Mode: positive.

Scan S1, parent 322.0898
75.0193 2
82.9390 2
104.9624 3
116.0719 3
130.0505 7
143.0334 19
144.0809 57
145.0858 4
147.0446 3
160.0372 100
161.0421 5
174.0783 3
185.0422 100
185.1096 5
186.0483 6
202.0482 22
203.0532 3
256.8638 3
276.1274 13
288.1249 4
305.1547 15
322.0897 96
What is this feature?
Likely formula C13H17NO7 ([M+Na]+, ion C13H17NNaO7+). tR 1.2 min.
Peak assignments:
  322.0897: precursor
  202.0482: C9H9NNaO3+
  185.0422: C6H10NaO5+
  160.0372: C7H7NNaO2+
  144.0809: C10H10N+
  143.0334: C6H7O4+
  130.0505: C5H8NO3+
Possible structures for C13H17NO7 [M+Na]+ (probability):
  anthraniloyl-O-glucose, Nc1ccccc1C(=O)OC1OC(CO)C(O)C(O)C1O (0.36)
  O=C(O)c1ccccc1NC1OC(CO)C(O)C(O)C1O (0.07)
  something else (0.57)

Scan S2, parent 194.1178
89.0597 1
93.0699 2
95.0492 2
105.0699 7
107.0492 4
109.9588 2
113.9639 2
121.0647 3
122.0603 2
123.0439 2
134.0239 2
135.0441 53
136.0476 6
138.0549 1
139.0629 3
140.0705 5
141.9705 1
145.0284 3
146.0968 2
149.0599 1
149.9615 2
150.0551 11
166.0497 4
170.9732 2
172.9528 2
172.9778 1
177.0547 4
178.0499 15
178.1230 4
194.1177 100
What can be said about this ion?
The ion is C11H16NO2+. tR 1.3 min.
Peak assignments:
  194.1177: precursor
  150.0551: C8H8NO2+
  140.0705: C7H10NO2+
  135.0441: C8H7O2+
  123.0439: C7H7O2+
  121.0647: C8H9O+
  107.0492: C7H7O+
  105.0699: C8H9+

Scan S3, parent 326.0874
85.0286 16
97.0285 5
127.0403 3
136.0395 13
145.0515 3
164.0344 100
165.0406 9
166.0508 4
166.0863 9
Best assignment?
The ion is C14H16NO8+. tR 1.3 min.
Peak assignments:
  166.0863: C9H12NO2+
  166.0508: C8H8NO3+
  164.0344: C8H6NO3+
  136.0395: C7H6NO2+
  97.0285: C5H5O2+
  85.0286: C4H5O2+

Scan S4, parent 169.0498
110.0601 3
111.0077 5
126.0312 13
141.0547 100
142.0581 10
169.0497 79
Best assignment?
Likely formula C8H8O4 ([M+H]+, ion C8H9O4+). Class: Organooxygen compounds. tR 1.4 min.
Peak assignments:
  169.0497: precursor
  141.0547: C7H9O3+
  126.0312: C6H6O3+•
  111.0077: C5H3O3+
Possible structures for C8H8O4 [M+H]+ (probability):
  2,6-Dimethoxyquinone, COC1=CC(=O)C=C(OC)C1=O (0.30)
  2,5-Dimethoxy-1,4-benzoquinone, COC1=CC(=O)C(OC)=CC1=O (0.17)
  4,5-dimethoxycyclohexa-3,5-diene-1,2-dione, COC1=CC(=O)C(=O)C=C1OC (0.16)
  3,5-dimethoxycyclohexa-3,5-diene-1,2-dione, COC1=CC(=O)C(=O)C(OC)=C1 (0.08)
  2,3-Dimethoxy-1,4-benzoquinone, COC1=C(OC)C(=O)C=CC1=O (0.07)
  something else (0.22)

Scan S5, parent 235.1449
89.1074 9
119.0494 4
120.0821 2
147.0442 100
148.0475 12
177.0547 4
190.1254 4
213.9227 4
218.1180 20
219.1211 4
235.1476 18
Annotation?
Level 3: C13H18N2O2 | [M+H]+ | Coumaroyl putrescin or isomer | NCCCCNC(=O)C=Cc1ccc(O)cc1. Class: Phenylpropanoids and polyketides > Cinnamic acids and derivatives. tR 1.4 min.
Peak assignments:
  218.1180: C13H16NO2+
  147.0442: C9H7O2+
  119.0494: C8H7O+
  89.1074: C4H13N2+

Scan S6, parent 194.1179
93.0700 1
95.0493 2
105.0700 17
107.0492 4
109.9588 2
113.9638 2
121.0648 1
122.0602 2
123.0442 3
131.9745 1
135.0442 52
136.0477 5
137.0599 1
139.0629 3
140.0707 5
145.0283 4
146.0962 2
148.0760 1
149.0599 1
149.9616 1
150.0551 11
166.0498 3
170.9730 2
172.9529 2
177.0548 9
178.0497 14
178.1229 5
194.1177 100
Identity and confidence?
The ion is C11H16NO2+. tR 1.4 min.
Peak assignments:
  194.1177: precursor
  150.0551: C8H8NO2+
  140.0707: C7H10NO2+
  135.0442: C8H7O2+
  123.0442: C7H7O2+
  107.0492: C7H7O+
  105.0700: C8H9+

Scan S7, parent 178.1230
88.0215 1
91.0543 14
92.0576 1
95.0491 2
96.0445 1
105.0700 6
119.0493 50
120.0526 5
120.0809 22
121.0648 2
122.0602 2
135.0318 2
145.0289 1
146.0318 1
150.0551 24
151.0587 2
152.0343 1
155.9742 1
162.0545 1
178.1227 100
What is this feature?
The ion is C11H16NO+. tR 1.4 min.
Peak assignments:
  178.1227: precursor
  122.0602: C7H8NO+
  121.0648: C8H9O+
  120.0809: C8H10N+
  119.0493: C8H7O+
  105.0700: C8H9+
  91.0543: C7H7+
Possible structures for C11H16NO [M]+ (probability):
  [(E)-2-(4-hydroxyphenyl)ethenyl]-trimethylazanium, C[N+](C)(C)C=Cc1ccc(O)cc1 (0.30)
  something else (0.70)

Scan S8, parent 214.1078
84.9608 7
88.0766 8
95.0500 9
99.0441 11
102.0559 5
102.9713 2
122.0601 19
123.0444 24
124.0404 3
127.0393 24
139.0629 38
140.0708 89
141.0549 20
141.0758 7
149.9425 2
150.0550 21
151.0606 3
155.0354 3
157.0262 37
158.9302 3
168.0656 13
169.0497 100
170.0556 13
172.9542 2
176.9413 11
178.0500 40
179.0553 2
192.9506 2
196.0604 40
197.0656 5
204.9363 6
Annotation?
The ion is C10H16NO4+. tR 1.4 min.
Peak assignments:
  169.0497: C8H9O4+
  168.0656: C8H10NO3+
  150.0550: C8H8NO2+
  141.0549: C7H9O3+
  140.0708: C7H10NO2+
  139.0629: C7H9NO2+•
  127.0393: C6H7O3+
  123.0444: C7H7O2+
  122.0601: C7H8NO+
  102.0559: C4H8NO2+
  99.0441: C5H7O2+
  95.0500: C6H7O+
  88.0766: C4H10NO+

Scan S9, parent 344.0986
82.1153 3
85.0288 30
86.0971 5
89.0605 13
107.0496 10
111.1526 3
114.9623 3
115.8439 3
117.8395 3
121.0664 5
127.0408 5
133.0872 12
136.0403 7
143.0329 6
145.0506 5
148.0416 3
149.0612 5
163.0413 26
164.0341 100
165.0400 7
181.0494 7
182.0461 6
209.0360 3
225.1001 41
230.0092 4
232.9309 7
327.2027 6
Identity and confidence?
Likely formula C14H17NO9 ([M+H]+, ion C14H18NO9+). tR 1.4 min.
Peak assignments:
  225.1001: C11H15NO4+•
  182.0461: C8H8NO4+
  181.0494: C9H9O4+
  164.0341: C8H6NO3+
  145.0506: C6H9O4+
  143.0329: C6H7O4+
  136.0403: C7H6NO2+
  107.0496: C7H7O+
  89.0605: C4H9O2+
  86.0971: C5H12N+
  85.0288: C4H5O2+
Possible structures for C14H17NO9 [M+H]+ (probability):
  DIBOA + O-Hex, O=C1C(OC2OC(CO)C(O)C(O)C2O)Oc2ccccc2N1O (0.07)
  O=C1C(OC2OC(CO)C(O)C(O)C2O)c2ccccc2ON1O (0.04)
  something else (0.89)

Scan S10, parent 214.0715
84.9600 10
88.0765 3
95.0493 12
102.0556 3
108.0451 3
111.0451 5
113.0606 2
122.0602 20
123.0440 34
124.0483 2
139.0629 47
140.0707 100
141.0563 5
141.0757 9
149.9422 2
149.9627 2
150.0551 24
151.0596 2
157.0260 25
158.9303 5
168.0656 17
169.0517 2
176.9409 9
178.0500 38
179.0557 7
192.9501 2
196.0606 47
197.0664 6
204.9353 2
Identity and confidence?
Likely formula C9H11NO5 ([M+H]+, ion C9H12NO5+). tR 1.5 min.
Peak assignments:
  196.0606: C9H10NO4+
  178.0500: C9H8NO3+
  168.0656: C8H10NO3+
  150.0551: C8H8NO2+
  140.0707: C7H10NO2+
  139.0629: C7H9NO2+•
  123.0440: C7H7O2+
  122.0602: C7H8NO+
  111.0451: C6H7O2+
  95.0493: C6H7O+

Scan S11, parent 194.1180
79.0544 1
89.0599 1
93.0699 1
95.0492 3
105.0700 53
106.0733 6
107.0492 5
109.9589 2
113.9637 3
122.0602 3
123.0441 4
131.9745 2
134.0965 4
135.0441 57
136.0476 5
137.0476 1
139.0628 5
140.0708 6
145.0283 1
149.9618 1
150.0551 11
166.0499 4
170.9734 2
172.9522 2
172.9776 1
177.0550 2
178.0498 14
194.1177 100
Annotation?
The ion is C11H16NO2+. tR 1.5 min.
Peak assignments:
  194.1177: precursor
  150.0551: C8H8NO2+
  140.0708: C7H10NO2+
  135.0441: C8H7O2+
  134.0965: C9H12N+
  123.0441: C7H7O2+
  122.0602: C7H8NO+
  107.0492: C7H7O+
  105.0700: C8H9+
  95.0492: C6H7O+

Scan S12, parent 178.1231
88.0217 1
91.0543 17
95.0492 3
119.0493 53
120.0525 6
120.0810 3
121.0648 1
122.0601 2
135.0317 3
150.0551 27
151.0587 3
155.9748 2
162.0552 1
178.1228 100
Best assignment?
The ion is C11H16NO+. tR 1.5 min.
Peak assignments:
  178.1228: precursor
  122.0601: C7H8NO+
  120.0810: C8H10N+
  119.0493: C8H7O+
  95.0492: C6H7O+
  91.0543: C7H7+

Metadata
Species: Zea mays with Bacillus subtilis
Mass spectrometer: Q-Exactive
Study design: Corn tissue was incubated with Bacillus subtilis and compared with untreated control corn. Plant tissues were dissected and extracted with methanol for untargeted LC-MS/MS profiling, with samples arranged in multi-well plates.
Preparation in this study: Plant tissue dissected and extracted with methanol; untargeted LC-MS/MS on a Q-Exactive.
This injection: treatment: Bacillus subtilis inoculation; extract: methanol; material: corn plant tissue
Data set: Corn-Bacillus Interaction V
Tags: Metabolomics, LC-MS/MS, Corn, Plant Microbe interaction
